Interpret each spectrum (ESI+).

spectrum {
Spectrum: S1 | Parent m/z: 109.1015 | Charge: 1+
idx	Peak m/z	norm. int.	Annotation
1	109.1014	94	C8H13+ precursor
2	107.0858	6
3	105.0036	5
4	96.0096	11
5	90.9482	4
6	87.0045	50
7	86.0066	4
8	83.0609	4
9	81.0704	41	C6H9+
10	81.0341	6
11	79.0547	13	C6H7+
12	72.9379	4
13	69.0705	5	C5H9+
14	68.9528	3
15	68.9435	5
16	67.9355	19
17	67.0549	100	C5H7+
18	55.0550	6	C4H7+
}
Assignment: The ion is C8H13+. Estimated probability 1.00. tR 3.0 min.

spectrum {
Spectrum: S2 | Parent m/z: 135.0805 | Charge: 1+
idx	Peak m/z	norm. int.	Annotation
1	135.0805	100	C9H11O+ precursor
2	119.0496	3	C8H7O+
3	117.0700	22	C9H9+
4	115.0546	6
5	109.0650	4	C7H9O+
6	107.0857	25	C8H11+
7	107.0495	13	C7H7O+
8	106.9476	2
9	106.0416	2
10	105.0703	6	C8H9+
11	95.0496	5	C6H7O+
12	93.0703	23	C7H9+
13	91.0548	20	C7H7+
14	81.0704	2	C6H9+
15	80.0581	2
16	79.0548	45	C6H7+
17	67.0549	4	C5H7+
18	55.0186	20	C3H3O+
}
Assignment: The ion is C9H11O+. Estimated probability 1.00. tR 3.0 min.
Chance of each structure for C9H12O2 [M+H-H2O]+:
3a-hydroxy-5,6,7,7a-tetrahydro-4H-inden-1-one, O=C1C=CC2(O)CCCCC12, p=5%
7-hydroxy-3a,4,5,6,7,7a-hexahydroinden-1-one, O=C1C=CC2CCCC(O)C12, p=3%
3-(cyclohexen-1-yl)prop-2-enoic acid, O=C(O)C=CC1=CCCCC1, p=3%
none of these, p=89%

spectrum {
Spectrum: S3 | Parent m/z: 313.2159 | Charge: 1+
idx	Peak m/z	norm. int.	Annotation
1	313.2151	78	C21H29O2+ precursor
2	295.2055	36	C21H27O+
3	277.1935	12
4	253.1939	17
5	171.1167	12	C13H15+
6	165.0546	11
7	159.1167	15	C12H15+
8	157.1010	14	C12H13+
9	149.0596	100	C9H9O2+
10	145.1010	14	C11H13+
11	143.0853	11	C11H11+
12	131.0854	15	C10H11+
13	107.0859	14	C8H11+
14	105.0703	17	C8H9+
15	95.0858	15	C7H11+
16	93.0702	11	C7H9+
17	85.0654	14	C5H9O+
18	81.0704	15	C6H9+
}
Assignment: The ion is C21H29O2+. Estimated probability 1.00. tR 3.0 min.

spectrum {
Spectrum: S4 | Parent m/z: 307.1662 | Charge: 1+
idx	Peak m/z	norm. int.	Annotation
1	289.1541	3
2	182.0811	24	C9H12NO3+
3	181.1057	2
4	170.0813	4
5	165.0737	4
6	164.0705	100	C9H10NO2+
7	152.0705	13	C8H10NO2+
8	138.0913	34	C8H12NO+
9	136.0758	12	C8H10NO+
10	126.0913	5	C7H12NO+
11	124.0760	4	C7H10NO+
12	81.0706	2
}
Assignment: The ion is C16H23N2O4+. Estimated probability 0.99. tR 3.0 min.

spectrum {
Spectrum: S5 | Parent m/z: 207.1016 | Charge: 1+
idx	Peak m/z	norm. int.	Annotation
1	207.1013	69	C12H15O3+ precursor
2	189.1272	4
3	189.0907	5	C12H13O2+
4	165.0907	3
5	161.1327	3
6	161.0959	15	C11H13O+
7	151.0391	12	C8H7O3+
8	148.0842	7
9	147.1167	13
10	147.0803	100	C10H11O+
11	137.1073	6
12	133.1012	6	C10H13+
13	119.0856	12	C9H11+
14	107.0850	3
15	105.0704	10	C8H9+
16	93.0703	5	C7H9+
17	91.0546	6	C7H7+
18	79.0548	3
}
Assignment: The ion is C12H15O3+. Estimated probability 1.00. tR 3.0 min.

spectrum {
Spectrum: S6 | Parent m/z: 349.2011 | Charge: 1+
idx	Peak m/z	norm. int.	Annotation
1	349.2007	76	C20H29O5+ precursor
2	331.1906	100	C20H27O4+
3	319.1905	23	C19H27O4+
4	313.1795	46	C20H25O3+
5	301.1800	24	C19H25O3+
6	295.1689	21	C20H23O2+
7	285.1853	20	C19H25O2+
8	267.1745	39	C19H23O+
9	249.1638	40	C19H21+
10	157.1335	21
11	147.1167	83	C11H15+
12	145.1009	24	C11H13+
13	131.0858	20	C10H11+
14	119.0854	18	C9H11+
15	107.0859	19	C8H11+
16	105.0702	40	C8H9+
17	95.0859	18	C7H11+
18	86.0968	28
}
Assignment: Precursor ion composition C20H29O5+; no structure assigned. tR 3.0 min.

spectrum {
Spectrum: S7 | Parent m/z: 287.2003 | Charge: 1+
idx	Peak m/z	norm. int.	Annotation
1	287.2005	100	C19H27O2+ precursor
2	269.1899	88	C19H25O+
3	251.1798	28	C19H23+
4	241.1951	19	C18H25+
5	241.1584	15	C17H21O+
6	209.1336	11	C16H17+
7	173.0964	13	C12H13O+
8	159.1176	25	C12H15+
9	155.0852	13	C12H11+
10	145.1010	21	C11H13+
11	133.1016	12	C10H13+
12	121.1013	20	C9H13+
13	119.0856	12	C9H11+
14	107.0857	17	C8H11+
15	105.0705	12	C8H9+
16	95.0859	15	C7H11+
17	93.0704	14	C7H9+
18	81.0704	14	C6H9+
}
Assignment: The ion is C19H27O2+. Estimated probability 1.00. tR 3.0 min.
Chance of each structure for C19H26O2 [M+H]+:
CC12CCC3C(CC=C4CCCCC43C)C1CC(=O)C2=O, p=6%
CC12CCC3C(CC=C4CCCC(=O)C43C)C1CCC2=O, p=4%
none of these, p=90%

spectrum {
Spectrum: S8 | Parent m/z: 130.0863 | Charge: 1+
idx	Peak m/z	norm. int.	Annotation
1	130.0863	41	C6H12NO2+ precursor
2	125.9611	7
3	107.9507	4
4	97.0081	3
5	91.0546	3
6	89.9404	2
7	87.0045	2
8	85.0845	4
9	84.0813	100	C5H10N+
10	84.0449	3
11	71.9300	3
}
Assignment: Ion C6H12NO2+, likely [M+H]+ of C6H11NO2; structure open. Estimated probability 0.98. tR 3.1 min.
Chance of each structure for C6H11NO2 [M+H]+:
Pipecolic acid, O=C(O)C1CCCCN1, p=37%
N-Methyl-L-proline, CN1CCCC1C(=O)O, p=4%
none of these, p=59%

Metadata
Sample origin: Rattus norvegicus
Mass spectrometer: Q Exactive
Study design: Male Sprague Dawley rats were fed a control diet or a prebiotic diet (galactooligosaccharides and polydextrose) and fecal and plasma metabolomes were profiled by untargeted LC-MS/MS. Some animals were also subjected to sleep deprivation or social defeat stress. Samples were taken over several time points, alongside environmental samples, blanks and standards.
Material: feces
Strain: Sprague Dawley
Time: time point 2
Extract: methanol-water methanol-water (1:1)
Treatment: control diet
Latitude and longitude as deposited: 42.06 N, 87.67 W
Method: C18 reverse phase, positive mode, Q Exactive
Dataset: ONR Primary - Stool and Plasma
Tags: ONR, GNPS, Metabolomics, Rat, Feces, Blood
